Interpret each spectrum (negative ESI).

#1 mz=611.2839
strong (>30%): 78.9590 [O3P-] 152.9958 [C3H6O5P-] 611.2830 [precursor]
medium (5-30%): 61.9883 96.9695 [H2O4P-] 195.1386 241.0121 [C6H10O8P-] 277.2175 [C18H29O2-] 295.2276 315.0476
Call: Composition C27H48O13P-; not identified further. Class: Glycerophospholipids. CE 27.5.

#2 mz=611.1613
strong (>30%): 123.0452 [C7H7O2-] 125.0244 [C6H5O3-] 167.0349 [C8H7O4-] 209.0454 [C10H9O5-] 239.0559 [C11H11O6-] 269.0664 371.0768 401.0871
medium (5-30%): 197.0454 [C9H9O5-] 491.1193
Call: Ion C27H31O16-, likely [M-H]- of C27H32O16; structure open. CE 27.5.

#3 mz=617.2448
strong (>30%): 59.0138 [C2H3O2-] 71.0138 [C3H3O2-] 89.0245 [C3H5O3-] 113.0245 [C5H5O3-] 203.0560 [C8H11O6-]
medium (5-30%): 85.0295 [C4H5O2-] 96.9601 101.0244 [C4H5O3-] 155.0351 [C7H7O4-] 179.0562 [C6H11O6-]
Call: Composition C28H41O15-; not identified further. CE 27.5.

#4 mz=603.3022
strong (>30%): 59.0138 [C2H3O2-] 133.0295 [C8H5O2-] 135.0453 [C8H7O2-] 209.1185 [C12H17O3-] 307.1916 [C18H27O4-] 309.2071 [C18H29O4-] 443.2439 [C26H35O6-]
medium (5-30%): 71.0138 [C3H3O2-] 253.0930 [C9H17O8-] 487.2339 [C27H35O8-]
Call: Composition C29H47O13-; not identified further. CE 27.5.

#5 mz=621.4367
strong (>30%): 61.9883 197.1183 [C11H17O3-] 309.2082 [C18H29O4-] 311.2228 [C18H31O4-]
medium (5-30%): 59.0139 [C2H3O2-] 111.0811 [C7H11O-] 159.1018 211.1338 [C12H19O3-] 293.2125 [C18H29O3-] 586.4805
Call: Composition C36H61O8-; not identified further. CE 27.5.

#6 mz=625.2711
strong (>30%): 209.1182 [C12H17O3-] 397.1348
medium (5-30%): 59.0138 [C2H3O2-] 71.0138 [C3H3O2-] 83.0503 [C5H7O-] 89.0244 [C3H5O3-] 101.0244 [C4H5O3-] 113.0245 [C5H5O3-] 227.1287 [C12H19O4-] 415.1455
Call: Composition C27H45O16-; not identified further. CE 27.5.

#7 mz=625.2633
strong (>30%): 78.9591 [O3P-] 152.9959 [C3H6O5P-] 625.2629 [precursor]
medium (5-30%): 96.9697 [H2O4P-] 209.1183 [C12H17O3-] 241.0118 [C6H10O8P-] 291.1964 309.2072 [C18H29O4-] 445.1998 [C21H34O8P-]
weak (<5%): 165.1286 [C11H17O-]
Call: Ion C27H46O14P-, likely [M-H]- of C27H47O14P; structure open. Class: Glycerophospholipids. CE 27.5.

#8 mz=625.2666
strong (>30%): 491.1721 [C26H25N3O7-•] 625.2664 [precursor]
medium (5-30%): 213.1036 [C13H13N2O-] 293.2118 [C16H27N3O2-•] 448.1532 [C24H22N3O6-] 463.1776 479.2093 506.1954 [C27H28N3O7-] 538.2222 [C31H30N4O5-•] 539.2289
Call: Ion C35H37N4O7-, likely [M-H]- of C35H38N4O7; structure open. CE 27.5.

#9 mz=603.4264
strong (>30%): 293.2124 [C18H29O3-] 309.2068
medium (5-30%): 125.0966 165.1283 [C11H17O-] 195.1384 209.1176 291.1976 [C18H27O3-]
weak (<5%): 247.2068 [C17H27O-] 424.9261
Call: Composition C36H59O7-; not identified further. CE 27.5.

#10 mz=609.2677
strong (>30%): 78.9590 [O3P-] 152.9958 [C3H6O5P-] 293.2122 [C18H29O3-] 609.2675 [precursor]
medium (5-30%): 61.9883 96.9696 [H2O4P-] 113.0973 [C7H13O-] 241.0117 [C6H10O8P-] 315.0486 [C9H16O10P-]
weak (<5%): 429.2049 [C21H34O7P-]
Call: Composition C27H46O13P-; not identified further. Class: Glycerophospholipids. CE 27.5.

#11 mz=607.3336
strong (>30%): 59.0138 [C2H3O2-] 61.9883 71.0138 [C3H3O2-] 101.0245 [C4H5O3-] 209.1182 [C12H17O3-] 397.1347 503.3226 [C26H47O9-]
medium (5-30%): 89.0244 [C3H5O3-] 415.1451 521.3329
Call: Composition C29H51O13-; not identified further. CE 27.5.

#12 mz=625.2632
strong (>30%): 78.9590 [O3P-] 152.9959 [C3H6O5P-] 625.2625 [precursor]
medium (5-30%): 61.9883 96.9696 [H2O4P-] 197.1183 [C11H17O3-] 241.0119 [C6H10O8P-] 291.1965 [C18H27O3-] 309.2061 445.1989
Call: Composition C27H46O14P-; not identified further. Class: Glycerophospholipids. CE 27.5.

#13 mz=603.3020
strong (>30%): 59.0138 [C2H3O2-] 253.0928 [C9H17O8-] 289.1809 [C18H25O3-] 307.1914 [C18H27O4-]
medium (5-30%): 71.0138 [C3H3O2-] 101.0244 [C4H5O3-] 185.1183 [C10H17O3-] 191.1441 [C13H19O-] 209.1182 [C12H17O3-] 245.1909 [C17H25O-]
Call: Composition C29H47O13-; not identified further. CE 27.5.

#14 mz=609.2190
strong (>30%): 80.9651 97.0295 [C5H5O2-] 243.1236 [C12H19O5-]
medium (5-30%): 59.0131 [C2H3O2-] 79.9574 139.1129 [C9H15O-] 181.1233 [C11H17O2-] 183.1026 [C10H15O3-] 225.0072 225.1131 [C12H17O4-]
Call: Composition C29H37O14-; not identified further. CE 27.5.

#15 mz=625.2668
strong (>30%): 625.2666 [precursor]
medium (5-30%): 448.1543 449.1613 [C26H25O7-] 463.1766 [C27H27O7-] 479.2079 491.1721 [C26H25N3O7-•] 506.1961 [C27H28N3O7-] 538.2224 [C31H30N4O5-•] 593.2418 [C34H33N4O6-]
weak (<5%): 433.1302 [C25H21O7-]
Call: Ion C35H37N4O7-, likely [M-H]- of C35H38N4O7; structure open. CE 27.5.

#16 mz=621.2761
strong (>30%): 59.0138 [C2H3O2-] 223.1338 [C13H19O3-] 397.1348 415.1454
medium (5-30%): 71.0138 [C3H3O2-] 89.0244 [C3H5O3-] 101.0244 [C4H5O3-] 195.1390 [C12H19O2-] 205.1232 [C13H17O2-] 621.2750 [precursor]
Call: Composition C28H45O15-; not identified further. CE 27.5.

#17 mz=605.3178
strong (>30%): 197.1182 [C11H17O3-] 253.0929 [C9H17O8-] 309.2070 [C18H29O4-]
medium (5-30%): 59.0138 [C2H3O2-] 71.0139 [C3H3O2-] 89.0245 [C3H5O3-] 101.0245 [C4H5O3-] 111.0816 [C7H11O-] 211.1333 291.1965 [C18H27O3-]
Call: Composition C29H49O13-; not identified further. CE 27.5.

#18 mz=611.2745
strong (>30%): 80.9652 [HO3S-] 611.2743 [precursor]
medium (5-30%): 71.0138 [C3H3O2-] 78.9859 [CH3O2S-] 79.9574 94.9809 [CH3O3S-] 148.9914 [C4H5O4S-] 152.9864 [C3H5O5S-] 164.9863 [C4H5O5S-] 225.0075 [C6H9O7S-]
Call: Ion C27H47O13S-, likely [M-H]- of C27H48O13S; structure open. CE 27.5.

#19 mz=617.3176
strong (>30%): 171.1026 [C9H15O3-] 183.1389 [C11H19O2-] 617.3168 [precursor]
medium (5-30%): 59.0138 [C2H3O2-] 71.0139 [C3H3O2-] 96.9602 105.0193 [C3H5O4-] 165.1283 [C11H17O-] 253.0927 [C9H17O8-] 293.2123 [C18H29O3-]
Call: Ion C30H49O13-, likely [M-H]- of C30H50O13; structure open. CE 27.5.

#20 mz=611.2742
strong (>30%): 80.9652 [HO3S-] 611.2744 [precursor]
medium (5-30%): 61.9883 71.0138 [C3H3O2-] 79.9573 94.9810 [CH3O3S-] 164.9862 [C4H5O5S-] 225.0074 [C6H9O7S-]
weak (<5%): 78.9859 [CH3O2S-] 134.9759 [C3H3O4S-]
Call: Composition C27H47O13S-; not identified further. CE 27.5.

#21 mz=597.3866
strong (>30%): 83.0502 [C5H7O-] 597.3867 [precursor]
medium (5-30%): 81.0345 [C5H5O-] 199.1337 [C11H19O3-] 199.1815 [C11H23N2O-] 211.1339 [C12H19O3-] 225.1608 [C12H21N2O2-] 243.1711 353.2077 469.3389
Call: Composition C30H53N4O8-; not identified further. Class: Fatty Acyls. CE 27.5.

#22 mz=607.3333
strong (>30%): 59.0138 [C2H3O2-] 503.3225 [C26H47O9-]
medium (5-30%): 71.0138 [C3H3O2-] 73.0295 [C3H5O2-] 85.0295 [C4H5O2-] 101.0244 [C4H5O3-] 113.0242 [C5H5O3-] 433.2803 504.3272 521.3331 [C26H49O10-]
Call: Ion C29H51O13-, likely [M-H]- of C29H52O13; structure open. CE 27.5.

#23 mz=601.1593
strong (>30%): 96.9601 [HO4S-] 601.1588 [precursor]
medium (5-30%): 79.9573 110.9758 [CH3O4S-] 409.0959 439.1065
Call: Ion C26H33O14S-, likely [M-H]- of C26H34O14S; structure open. CE 27.5.
Ranked candidates for C26H34O14S [M-H]-: 10% COc1cc(C2OCC(Cc3ccc(OC4OC(CO)C(O)C(O)C4O)c(OC)c3)C2COS(=O)(=O)O)ccc1O (in silico) | 4% COc1cc(C2Oc3c(OC)cc(CCCOS(=O)(=O)O)cc3C2CO)ccc1OC1OC(CO)C(O)C(O)C1O (in silico) | 86% not listed

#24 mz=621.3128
strong (>30%): 75.0087 [C2H3O3-]
medium (5-30%): 171.1027 [C9H15O3-]
Call: Formula only (level 4): ion C29H49O14-; adduct uncertain. CE 27.5.

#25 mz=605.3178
strong (>30%): 209.1183 [C12H17O3-] 253.0929 [C9H17O8-] 291.1967 [C18H27O3-] 309.2071 [C18H29O4-]
medium (5-30%): 59.0138 [C2H3O2-] 61.9883 71.0137 [C3H3O2-] 101.0244 [C4H5O3-] 165.1284 [C11H17O-] 247.2065
Call: Composition C29H49O13-; not identified further. CE 27.5.

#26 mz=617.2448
strong (>30%): 59.0138 [C2H3O2-] 71.0138 [C3H3O2-] 89.0245 [C3H5O3-] 113.0245 [C5H5O3-] 203.0560 [C8H11O6-]
medium (5-30%): 85.0295 [C4H5O2-] 96.9601 101.0244 [C4H5O3-] 155.0351 [C7H7O4-] 179.0562 [C6H11O6-]
Call: Composition C28H41O15-; not identified further. CE 27.5.

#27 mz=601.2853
strong (>30%): 253.0929 [C9H17O8-] 287.1654 [C18H23O3-] 305.1758 [C18H25O4-]
medium (5-30%): 59.0138 [C2H3O2-] 71.0138 [C3H3O2-] 71.0502 [C4H7O-] 133.0144 [C4H5O5-] 327.2179 [C18H31O5-] 569.1304 601.2802
Call: Composition C29H45O13-; not identified further. CE 27.5.

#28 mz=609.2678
strong (>30%): 78.9590 [O3P-] 152.9958 [C3H6O5P-] 609.2667 [precursor]
medium (5-30%): 96.9696 [H2O4P-] 195.1392 [C12H19O2-] 241.0119 [C6H10O8P-] 293.2121 [C18H29O3-] 315.0487 [C9H16O10P-] 429.2045
weak (<5%): 223.1339 [C13H19O3-]
Call: Composition C27H46O13P-; not identified further. Class: Glycerophospholipids. CE 27.5.

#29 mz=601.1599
strong (>30%): 96.9601 [HO4S-] 601.1589 [precursor]
medium (5-30%): 79.9573
Call: Ion C26H33O14S-, likely [M-H]- of C26H34O14S; structure open. CE 27.5.
Ranked candidates for C26H34O14S [M-H]-: 5% COc1cc(CC2COC(c3ccc(O)c(OC)c3)C2COC2OC(COS(=O)(=O)O)C(O)C(O)C2O)ccc1O (in silico) | 4% COc1cc(C2Oc3c(OC)cc(CCCO)cc3C2COC2OC(COS(=O)(=O)O)C(O)C(O)C2O)ccc1O (in silico) | 3% COc1cc(C2c3cc(O)c(OC)cc3CC(CO)C2COC2OC(COS(=O)(=O)O)C(O)C(O)C2O)ccc1O (in silico) | 88% not listed

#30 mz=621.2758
strong (>30%): 59.0138 [C2H3O2-] 223.1339 [C13H19O3-] 397.1349 415.1456 [C15H27O13-]
medium (5-30%): 71.0138 [C3H3O2-] 89.0244 [C3H5O3-] 101.0244 [C4H5O3-] 113.0245 [C5H5O3-] 195.1390 [C12H19O2-] 621.2750 [precursor]
Call: Composition C28H45O15-; not identified further. CE 27.5.

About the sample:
Source given for the study: Boehmeria nivea
Mass spectrometer: Q Exactive
Dataset: Reference metabolome of Boehmeria nivea, several tissues, redundant spectra removed
